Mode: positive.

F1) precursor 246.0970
Trace (≤ 5 %) at m/z 81.0341; 99.0445.
Minor (5–20 %) at m/z 85.0290 [C4H5O2+ (C6H11NO4 lost)]; 109.0287 [C6H5O2+ (C4H11NO4 lost)]; 127.0391 [C6H7O3+ (C4H9NO3 lost)]; 139.0390 [C7H7O3+ (C3H9NO3 lost)]; 167.0339 [C8H7O4+ (C2H9NO2 lost)]; 179.0339 [C9H7O4+ (CH9NO2 lost)]; 185.0445 [C8H9O5+ (C2H7NO lost)]; 197.0445 [C9H9O5+ (CH7NO lost)]; 211.0602 [C10H11O5+ (H2O + NH3 lost)].
Major (20–50 %) at m/z 137.0233 [C7H5O3+ (C3H11NO3 lost)]; 199.0601 [C9H11O5+ (CH5NO lost)].
Dominant (> 50 %) at m/z 169.0495 [C8H9O4+ (C2H7NO2 lost)].
Result: C10H16NO6+; most likely C10H12O6 as [M+NH4]+. No structure assigned. Retention time: 3.2 min.

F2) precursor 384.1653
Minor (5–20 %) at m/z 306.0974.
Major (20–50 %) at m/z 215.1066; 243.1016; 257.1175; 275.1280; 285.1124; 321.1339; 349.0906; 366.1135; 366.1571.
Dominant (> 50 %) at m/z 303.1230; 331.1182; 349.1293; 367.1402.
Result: Unassigned. Retention time: 3.7 min.

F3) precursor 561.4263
Trace (≤ 5 %) at m/z 96.0812 [C6H10N+]; 119.0854 [C9H11+]; 133.1012 [C10H13+]; 140.1071 [C8H14NO+]; 153.1145; 262.2171 [C17H28NO+]; 321.2538 [C19H33N2O2+]; 508.3791 [C33H50NO3+ (2 H2O + NH3 lost)]; 525.4050 [C33H53N2O3+ (2 H2O lost)].
Minor (5–20 %) at m/z 246.2218 [C17H28N+]; 264.2321 [C17H30NO+]; 526.3892 [C33H52NO4+ (H2O + NH3 lost)].
Major (20–50 %) at m/z 543.4160 [C33H55N2O4+ (H2O lost)].
Dominant (> 50 %) at m/z 561.4262 [precursor].
Result: Composition C33H57N2O5+; not identified further. Retention time: 5.6 min.

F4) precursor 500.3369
Trace (≤ 5 %) at m/z 105.0701 [C8H9+]; 133.1014 [C10H13+]; 166.1227 [C10H16NO+]; 173.0963 [C12H13O+]; 387.1855; 420.3245 [C26H44O4+•]; 451.1497.
Minor (5–20 %) at m/z 216.1746 [C15H22N+]; 336.2896 [C21H38NO2+ (C9H8O3 lost)]; 433.1946; 438.3369 [C29H44NO2+ (CH2O3 lost)]; 464.3173 [C30H42NO3+ (2 H2O lost)].
Major (20–50 %) at m/z 482.3271 [C30H44NO4+ (H2O lost)].
Dominant (> 50 %) at m/z 500.3372 [precursor].
Result: Composition C30H46NO5+; not identified further. Retention time: 7.6 min.

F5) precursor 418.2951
Trace (≤ 5 %) at m/z 151.1355; 163.0756; 351.1437; 400.2872.
Minor (5–20 %) at m/z 150.1277 [C10H16N+].
Dominant (> 50 %) at m/z 168.1383 [C10H18NO+]; 418.2959 [precursor].
Result: Ion formula probably C25H40NO4+. Retention time: 7.3 min.

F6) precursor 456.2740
Minor (5–20 %) at m/z 343.1175; 361.1281; 375.1432; 375.1817; 402.2426 [C27H32NO2+ (3 H2O lost)]; 403.1808; 407.1277; 421.1479; 421.1981.
Major (20–50 %) at m/z 258.1851 [C17H24NO+ (C10H14O4 lost)]; 274.1798; 420.2532 [C27H34NO3+ (2 H2O lost)]; 456.2754 [precursor].
Dominant (> 50 %) at m/z 438.2638 [C27H36NO4+ (H2O lost)].
Result: Composition C27H38NO5+; not identified further. Retention time: 6.0 min.

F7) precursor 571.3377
Minor (5–20 %) at m/z 94.0656 [C6H8N+]; 96.0812 [C6H10N+]; 105.0703 [C8H9+]; 133.0648 [C9H9O+]; 133.1012 [C10H13+]; 150.0914 [C9H12NO+]; 150.1277 [C10H16N+]; 178.1227 [C11H16NO+]; 196.1334 [C11H18NO2+]; 318.2426; 450.3004 [C29H40NO3+ (C3H7NO4 lost)]; 509.3376 [C31H45N2O4+ (CH2O3 lost)].
Major (20–50 %) at m/z 571.3378 [precursor].
Dominant (> 50 %) at m/z 527.3481 [C31H47N2O5+ (CO2 lost)].
Result: C32H47N2O7+; most likely C32H46N2O7 as [M+H]+. No structure assigned. Retention time: 6.8 min.

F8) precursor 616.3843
Trace (≤ 5 %) at m/z 171.1168 [C13H15+].
Minor (5–20 %) at m/z 79.0549 [C6H7+]; 91.0548 [C7H7+]; 93.0704 [C7H9+]; 95.0495 [C6H7O+]; 105.0701 [C8H9+]; 107.0859 [C8H11+]; 119.0858 [C9H11+]; 131.0853 [C10H11+]; 145.1012 [C11H13+]; 172.0604 [C7H10NO4+].
Major (20–50 %) at m/z 96.0448 [C5H6NO+].
Dominant (> 50 %) at m/z 598.3740 [C35H52NO7+ (H2O lost)]; 616.3837 [precursor].
Result: Composition C35H54NO8+; not identified further. Retention time: 7.9 min.

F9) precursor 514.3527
Trace (≤ 5 %) at m/z 105.0703 [C8H9+]; 110.0967 [C7H12N+]; 119.0858; 147.1164; 159.1170; 162.1270; 182.1538 [C11H20NO+]; 401.1543; 479.1855.
Minor (5–20 %) at m/z 166.1227 [C10H16NO+]; 478.3319 [C31H44NO3+ (2 H2O lost)].
Major (20–50 %) at m/z 216.1747 [C15H22N+].
Dominant (> 50 %) at m/z 496.3420 [C31H46NO4+ (H2O lost)]; 514.3528 [precursor].
Result: Composition C31H48NO5+; not identified further. Retention time: 7.5 min.

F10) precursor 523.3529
Trace (≤ 5 %) at m/z 79.0550 [C6H7+]; 83.0497 [C5H7O+]; 95.0860 [C7H11+]; 105.0702 [C8H9+]; 107.0859 [C8H11+]; 111.0445 [C6H7O2+]; 133.1012 [C10H13+].
Minor (5–20 %) at m/z 81.0705 [C6H9+]; 119.0857 [C9H11+]; 264.1743; 282.1855 [C19H24NO+].
Major (20–50 %) at m/z 158.0963 [C11H12N+]; 505.3426 [C32H45N2O3+ (H2O lost)].
Dominant (> 50 %) at m/z 523.3535 [precursor].
Result: Composition C32H47N2O4+; not identified further. Retention time: 7.6 min.

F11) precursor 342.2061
Trace (≤ 5 %) at m/z 261.1485 [C16H21O3+ (C5H7N lost)]; 279.1588; 289.1432; 307.1173.
Minor (5–20 %) at m/z 81.0704 [C6H9+]; 123.1170 [C9H15+]; 124.0758 [C7H10NO+]; 140.1433 [C9H18N+]; 260.1644 [C16H22NO2+ (C5H6O lost)]; 307.1537; 324.1952; 325.1272; 325.1645.
Dominant (> 50 %) at m/z 342.2061 [precursor].
Result: Composition C21H28NO3+; not identified further. Retention time: 6.3 min.

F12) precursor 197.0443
Trace (≤ 5 %) at m/z 123.0442; 151.0753; 155.0338; 179.1064.
Minor (5–20 %) at m/z 81.0704 [C6H9+ (C3O5 lost)]; 109.0651 [C7H9O+ (C2O4 lost)]; 113.0599 [C6H9O2+ (C3O3 lost)]; 123.0078; 139.0389 [C7H7O3+ (C2H2O2 lost)]; 141.0545 [C7H9O3+ (C2O2 lost)]; 197.0443 [precursor].
Major (20–50 %) at m/z 137.0234 [C7H5O3+ (C2H4O2 lost)]; 137.0597.
Dominant (> 50 %) at m/z 169.0494 [C8H9O4+ (CO lost)].
Result: Composition C9H9O5+; not identified further. Retention time: 4.2 min.

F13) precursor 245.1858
Trace (≤ 5 %) at m/z 93.0703; 139.0754; 181.0863; 185.1646 [C10H21N2O+ (C2H4O2 lost)]; 200.1065; 228.1021; 230.0426.
Minor (5–20 %) at m/z 121.0649 [C8H9O+ (C4H16N2O2 lost)]; 149.0598; 167.0704; 195.0651; 245.1876 [precursor].
Major (20–50 %) at m/z 86.0970 [C5H12N+ (C7H13NO3 lost)].
Dominant (> 50 %) at m/z 146.1175 [C7H16NO2+ (C5H9NO lost)].
Result: C12H25N2O3+; most likely C12H24N2O3 as [M+H]+. No structure assigned. Likely class: Carboxylic acids and derivatives. Retention time: 4.3 min.
Structure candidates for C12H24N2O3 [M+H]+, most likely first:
- COC(=O)C(CC(C)C)NC(=O)C(N)C(C)C 12%
- none of these 88%

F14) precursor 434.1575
Minor (5–20 %) at m/z 81.0705 [C6H9+]; 98.0969; 109.0651 [C7H9O+]; 127.0756 [C7H11O2+]; 177.0546 [C10H9O3+]; 195.0653 [C10H11O4+]; 331.1170 [C12H24ClO8+ (C7H5N lost)]; 381.1566; 385.1041; 399.1219 [C19H24ClO7+ (H2O + NH3 lost)].
Major (20–50 %) at m/z 111.0444 [C6H7O2+]; 137.0598 [C8H9O2+]; 417.1306.
Dominant (> 50 %) at m/z 155.0703 [C8H11O3+].
Result: C19H29ClNO8+; most likely C19H25ClO8 as [M+NH4]+. No structure assigned. Retention time: 7.0 min.

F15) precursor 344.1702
Major (20–50 %) at m/z 189.0910 [C12H13O2+ (C4H13NO5 lost)]; 203.1067 [C13H15O2+ (C3H11NO5 lost)]; 221.1169 [C13H17O3+ (C3H9NO4 lost)]; 231.1016 [C14H15O3+ (C2H11NO4 lost)]; 267.1236 [C14H19O5+ (C2H7NO2 lost)]; 277.1079 [C15H17O5+ (CH9NO2 lost)]; 291.1237 [C16H19O5+ (2 H2O + NH3 lost)]; 295.1186 [C15H19O6+ (CH7NO lost)]; 308.2220.
Dominant (> 50 %) at m/z 249.1120 [C14H17O4+ (C2H9NO3 lost)]; 263.1285 [C15H19O4+ (CH7NO3 lost)]; 281.1392 [C15H21O5+ (CH5NO2 lost)]; 309.1342 [C16H21O6+ (H2O + NH3 lost)]; 327.1446 [C16H23O7+ (NH3 lost)].
Result: C16H26NO7+; most likely C16H22O7 as [M+NH4]+. No structure assigned. Retention time: 5.5 min.

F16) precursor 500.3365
Trace (≤ 5 %) at m/z 105.0702 [C8H9+]; 110.0968 [C7H12N+]; 147.1168; 159.1169; 162.1275; 164.1434; 370.2733; 405.1512; 433.1396.
Minor (5–20 %) at m/z 166.1226 [C10H16NO+]; 216.1747 [C15H22N+]; 464.3164 [C30H42NO3+ (2 H2O lost)].
Major (20–50 %) at m/z 482.3265 [C30H44NO4+ (H2O lost)].
Dominant (> 50 %) at m/z 500.3373 [precursor].
Result: Composition C30H46NO5+; not identified further. Retention time: 7.1 min.

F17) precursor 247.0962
Minor (5–20 %) at m/z 173.0961 [C12H13O+ (C2H2O3 lost)]; 177.0545 [C10H9O3+ (C4H6O lost)].
Major (20–50 %) at m/z 124.0871; 137.0961; 163.0389 [C9H7O3+ (C5H8O lost)]; 180.1100; 187.0754 [C12H11O2+ (C2H4O2 lost)]; 187.1116; 201.1274; 229.0856 [C14H13O3+ (H2O lost)]; 229.1217; 247.0967 [precursor].
Dominant (> 50 %) at m/z 191.0338 [C10H7O4+ (C4H8 lost)]; 205.0495 [C11H9O4+ (C3H6 lost)].
Result: Composition C14H15O4+; not identified further. Retention time: 7.5 min.

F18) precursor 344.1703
Major (20–50 %) at m/z 107.0859 [C8H11+]; 181.0861 [C10H13O3+ (C6H13NO4 lost)]; 189.0911 [C12H13O2+ (C4H13NO5 lost)]; 207.1016 [C12H15O3+ (C4H11NO4 lost)]; 217.0863 [C13H13O3+ (C3H13NO4 lost)]; 225.0759 [C11H13O5+ (C5H13NO2 lost)]; 267.1227 [C14H19O5+ (C2H7NO2 lost)]; 281.1383 [C15H21O5+ (CH5NO2 lost)]; 295.1177 [C15H19O6+ (CH7NO lost)].
Dominant (> 50 %) at m/z 235.0965 [C13H15O4+ (C3H11NO3 lost)]; 249.1122 [C14H17O4+ (C2H9NO3 lost)]; 277.1073 [C15H17O5+ (CH9NO2 lost)]; 309.1338 [C16H21O6+ (H2O + NH3 lost)]; 327.1440 [C16H23O7+ (NH3 lost)].
Result: C16H26NO7+; most likely C16H22O7 as [M+NH4]+. No structure assigned. Retention time: 6.9 min.

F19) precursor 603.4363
Trace (≤ 5 %) at m/z 96.0812 [C6H10N+]; 119.0859; 133.1008 [C10H13+]; 140.1069 [C8H14NO+]; 153.1149; 166.1228 [C10H16NO+]; 508.3785 [C33H50NO3+ (C2H9NO3 lost)]; 526.3900 [C33H52NO4+ (C2H7NO2 lost)].
Minor (5–20 %) at m/z 246.2217 [C17H28N+]; 357.1811; 567.4155 [C35H55N2O4+ (2 H2O lost)].
Major (20–50 %) at m/z 264.2321 [C17H30NO+]; 585.4263 [C35H57N2O5+ (H2O lost)].
Dominant (> 50 %) at m/z 603.4368 [precursor].
Result: Composition C35H59N2O6+; not identified further. Retention time: 7.0 min.

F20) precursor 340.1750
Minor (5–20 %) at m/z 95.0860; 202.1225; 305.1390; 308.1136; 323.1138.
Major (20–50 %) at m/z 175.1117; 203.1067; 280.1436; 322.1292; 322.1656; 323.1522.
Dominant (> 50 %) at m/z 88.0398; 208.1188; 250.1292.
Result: Unassigned. Retention time: 4.3 min.

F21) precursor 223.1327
Minor (5–20 %) at m/z 93.0704 [C7H9+ (C6H10O3 lost)]; 99.0445; 135.0806; 165.0910 [C10H13O2+ (C3H6O lost)]; 173.0962 [C12H13O+ (CH6O2 lost)]; 205.1224 [C13H17O2+ (H2O lost)].
Major (20–50 %) at m/z 107.0859 [C8H11+ (C5H8O3 lost)]; 121.1014 [C9H13+ (C4H6O3 lost)]; 135.1169; 145.1012 [C11H13+ (C2H6O3 lost)]; 149.0961 [C10H13O+ (C3H6O2 lost)].
Dominant (> 50 %) at m/z 163.1117 [C11H15O+ (C2H4O2 lost)]; 191.1066 [C12H15O2+ (CH4O lost)]; 223.1325 [precursor].
Result: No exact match. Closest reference: Methyl jasmonate, CCC=CCC1C(=O)CCC1CC(=O)OC ([M+H]+ 225.1485), shifted by -2.0157 (-H2). So [M+H]+ of C13H18O3. The formula is firmer than the structure. Retention time: 8.0 min.

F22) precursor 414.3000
Minor (5–20 %) at m/z 81.0579; 95.0497 [C6H7O+]; 98.0969 [C6H12N+]; 259.1330 [C16H19O3+ (C10H21N lost)]; 287.1277; 319.1539; 320.2581; 337.1648; 347.1493; 365.1599; 379.1750; 396.2898 [C26H38NO2+ (H2O lost)].
Dominant (> 50 %) at m/z 96.0812 [C6H10N+]; 414.3004 [precursor].
Result: Composition C26H40NO3+; not identified further. Retention time: 8.0 min.

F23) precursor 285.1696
Major (20–50 %) at m/z 95.0860 [C7H11+ (C8H14O5 lost)]; 97.0652 [C6H9O+ (C9H16O4 lost)]; 113.0964 [C7H13O+ (C8H12O4 lost)]; 115.0392 [C5H7O3+ (C10H18O2 lost)]; 133.1012 [C10H13+ (C5H12O5 lost)]; 151.0754 [C9H11O2+ (C6H14O3 lost)]; 189.1273 [C13H17O+ (C2H8O4 lost)]; 203.1430 [C14H19O+ (CH6O4 lost)]; 231.1378 [C15H19O2+ (3 H2O lost)].
Dominant (> 50 %) at m/z 135.1169 [C10H15+ (C5H10O5 lost)]; 137.0961 [C9H13O+ (C6H12O4 lost)]; 155.1066 [C9H15O2+ (C6H10O3 lost)]; 249.1482 [C15H21O3+ (2 H2O lost)]; 267.1590 [C15H23O4+ (H2O lost)].
Result: C15H25O5+; most likely C15H24O5 as [M+H]+. No structure assigned. Retention time: 5.1 min.

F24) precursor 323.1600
Trace (≤ 5 %) at m/z 116.0708 [C5H10NO2+]; 131.0492 [C9H7O+ (C7H16N2O4 lost)]; 186.0912; 291.1329; 305.1462.
Minor (5–20 %) at m/z 84.0449; 121.0649 [C8H9O+]; 144.0655 [C6H10NO3+ (C10H13NO2 lost)]; 163.0753 [C10H11O2+ (C6H12N2O3 lost)]; 246.1124; 306.1334; 323.1579 [precursor].
Dominant (> 50 %) at m/z 120.0810 [C8H10N+]; 180.1018 [C10H14NO2+ (C6H9NO3 lost)].
Result: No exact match. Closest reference: 3-amino-4-((1-methoxy-1-oxo-3-phenylpropan-2-yl)amino)-2-oxobutanoic acid pentanoyl chloride, CCCCC(=O)NC(CNC(Cc1ccccc1)C(=O)OC)C(=O)C(=O)O ([M+H]+ 379.1864), shifted by -56.0262 (-C3H4O). Formula C16H22N2O5, [M+H]+. The formula is firmer than the structure. Retention time: 4.6 min.

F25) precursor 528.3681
Trace (≤ 5 %) at m/z 128.0425; 143.0703; 172.9552; 210.9293; 246.9060.
Minor (5–20 %) at m/z 87.0082 [C3H3O3+]; 528.3687 [precursor].
Major (20–50 %) at m/z 145.0495 [C6H9O4+].
Dominant (> 50 %) at m/z 127.0391 [C6H7O3+]; 182.1540 [C11H20NO+].
Result: The ion is best explained as C32H50NO5+. Retention time: 7.5 min.

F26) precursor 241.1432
Minor (5–20 %) at m/z 93.0704 [C7H9+ (C6H12O4 lost)]; 119.0858 [C9H11+ (C4H10O4 lost)]; 145.1012 [C11H13+ (C2H8O4 lost)]; 159.1168 [C12H15+ (CH6O4 lost)].
Major (20–50 %) at m/z 107.0859 [C8H11+ (C5H10O4 lost)]; 125.0963; 177.1274 [C12H17O+ (CH2O2 + H2O lost)]; 181.1223 [C11H17O2+ (C2H4O2 lost)]; 205.1223 [C13H17O2+ (2 H2O lost)]; 223.1325 [C13H19O3+ (H2O lost)].
Dominant (> 50 %) at m/z 121.1014 [C9H13+ (C4H8O4 lost)]; 135.1169 [C10H15+ (C3H6O4 lost)]; 163.1118 [C11H15O+ (C2H6O3 lost)]; 241.1430 [precursor].
Result: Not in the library, but it fragments like 12-hydroxyjasmonic acid (O=C(O)CC1CCC(=O)C1CC=CCCO) offset by +14.0157 = +CH2. Likely C13H20O4, observed as [M+H]+. Treat the relationship as a lead only. Retention time: 8.0 min.

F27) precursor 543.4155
Trace (≤ 5 %) at m/z 96.0811 [C6H10N+]; 105.0703; 122.0966; 123.1041; 124.1122; 136.1123; 303.2422; 507.3949; 508.3786 [C33H50NO3+ (H2O + NH3 lost)].
Major (20–50 %) at m/z 246.2215 [C17H28N+]; 525.4050 [C33H53N2O3+ (H2O lost)].
Dominant (> 50 %) at m/z 543.4155 [precursor].
Result: Composition C33H55N2O4+; not identified further. Retention time: 5.8 min.

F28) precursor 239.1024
Trace (≤ 5 %) at m/z 105.0703 [C8H9+ (C3H6N2O4 lost)]; 133.1014 [C10H13+ (CH2N2O4 lost)]; 161.0943; 179.1043; 180.0893 [C9H12N2O2+•].
Minor (5–20 %) at m/z 133.0760 [C8H9N2+ (C3H6O4 lost)]; 179.0819 [C9H11N2O2+ (C2H4O2 lost)]; 189.0668 [C10H9N2O2+ (CH6O2 lost)]; 193.1000; 221.1174.
Major (20–50 %) at m/z 161.0710 [C9H9N2O+ (C2H6O3 lost)]; 207.0769 [C10H11N2O3+ (CH4O lost)]; 221.0924 [C11H13N2O3+ (H2O lost)].
Dominant (> 50 %) at m/z 239.1030 [precursor].
Result: C11H15N2O4+; most likely C11H14N2O4 as [M+H]+. No structure assigned. Retention time: 4.1 min.
Structure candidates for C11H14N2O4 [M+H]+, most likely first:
- 3-[5-(3-methoxy-3-oxopropyl)pyrazin-2-yl]propanoic acid, COC(=O)CCc1cnc(CCC(=O)O)cn1 17%
- none of these 83%

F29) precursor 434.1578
Minor (5–20 %) at m/z 81.0705 [C6H9+]; 109.0651 [C7H9O+]; 127.0755 [C7H11O2+]; 195.0653 [C10H11O4+]; 263.0679 [C11H16ClO5+ (C8H13NO3 lost)]; 331.1173 [C12H24ClO8+ (C7H5N lost)]; 367.0937; 381.1562; 385.1030; 399.1210 [C19H24ClO7+ (H2O + NH3 lost)]; 417.1306.
Major (20–50 %) at m/z 111.0444 [C6H7O2+]; 137.0598 [C8H9O2+].
Dominant (> 50 %) at m/z 155.0703 [C8H11O3+].
Result: C19H29ClNO8+; most likely C19H25ClO8 as [M+NH4]+. No structure assigned. Retention time: 7.8 min.

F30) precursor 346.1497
Major (20–50 %) at m/z 177.0908 [C11H13O2+ (C4H11NO6 lost)]; 205.0857 [C12H13O3+ (C3H11NO5 lost)]; 219.1019 [C13H15O3+ (C2H9NO5 lost)]; 233.0809 [C13H13O4+ (C2H11NO4 lost)]; 237.1125 [C13H17O4+ (C2H7NO4 lost)]; 247.0963 [C14H15O4+ (CH9NO4 lost)]; 251.0913 [C13H15O5+ (C2H9NO3 lost)]; 282.0527; 293.1021 [C15H17O6+ (2 H2O + NH3 lost)]; 293.1379; 329.1220.
Dominant (> 50 %) at m/z 265.1070 [C14H17O5+ (CH7NO3 lost)]; 283.1176 [C14H19O6+ (CH5NO2 lost)]; 311.1129 [C15H19O7+ (H2O + NH3 lost)].
Result: Composition C15H24NO8+; not identified further. Retention time: 4.0 min.

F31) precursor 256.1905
Trace (≤ 5 %) at m/z 81.0705 [C6H9+ (C8H17NO3 lost)]; 124.0759 [C7H10NO+ (C7H16O2 lost)]; 182.0811; 210.1124; 220.1696 [C14H22NO+ (2 H2O lost)]; 224.0921; 238.1437.
Minor (5–20 %) at m/z 100.0761 [C5H10NO+ (C9H16O2 lost)]; 138.1277 [C9H16N+ (C5H10O3 lost)]; 170.0712; 196.0968; 238.1076.
Major (20–50 %) at m/z 238.1800 [C14H24NO2+ (H2O lost)].
Dominant (> 50 %) at m/z 256.1907 [precursor].
Result: Composition C14H26NO3+; not identified further. Retention time: 4.3 min.

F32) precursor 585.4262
Trace (≤ 5 %) at m/z 96.0812; 122.0966; 124.1122; 264.2318; 508.3761; 549.4048.
Major (20–50 %) at m/z 246.2216 [C17H28N+]; 567.4156 [C35H55N2O4+ (H2O lost)].
Dominant (> 50 %) at m/z 585.4261 [precursor].
Result: Composition C35H57N2O5+; not identified further. Retention time: 7.6 min.

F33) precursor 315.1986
Minor (5–20 %) at m/z 81.0704 [C6H9+]; 93.0703 [C7H9+]; 95.0860 [C7H11+]; 97.1016 [C7H13+]; 105.0702 [C8H9+]; 109.1015 [C8H13+]; 119.0164 [C4H7O2S+ (C13H24O lost)]; 119.0857 [C9H11+ (C8H20O3S lost)]; 131.0162 [C5H7O2S+ (C12H24O lost)]; 133.1012 [C10H13+ (C7H18O3S lost)]; 143.0160 [C6H7O2S+ (C11H24O lost)]; 165.0910 [C10H13O2+ (C7H18OS lost)]; 189.1637 [C14H21+ (C3H10O3S lost)].
Dominant (> 50 %) at m/z 315.1982 [precursor].
Result: The ion is best explained as C17H31O3S+. Retention time: 6.1 min.

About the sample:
Source given for the study: environmental samples
Instrument: Q Exactive
Preparation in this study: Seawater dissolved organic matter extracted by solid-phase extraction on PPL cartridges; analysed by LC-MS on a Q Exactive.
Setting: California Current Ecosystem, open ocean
Extract: solid-phase extraction, PPL cartridge
Material: seawater dissolved organic matter
Project: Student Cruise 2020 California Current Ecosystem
Tags: DOM, Ocean, CCE
Accession: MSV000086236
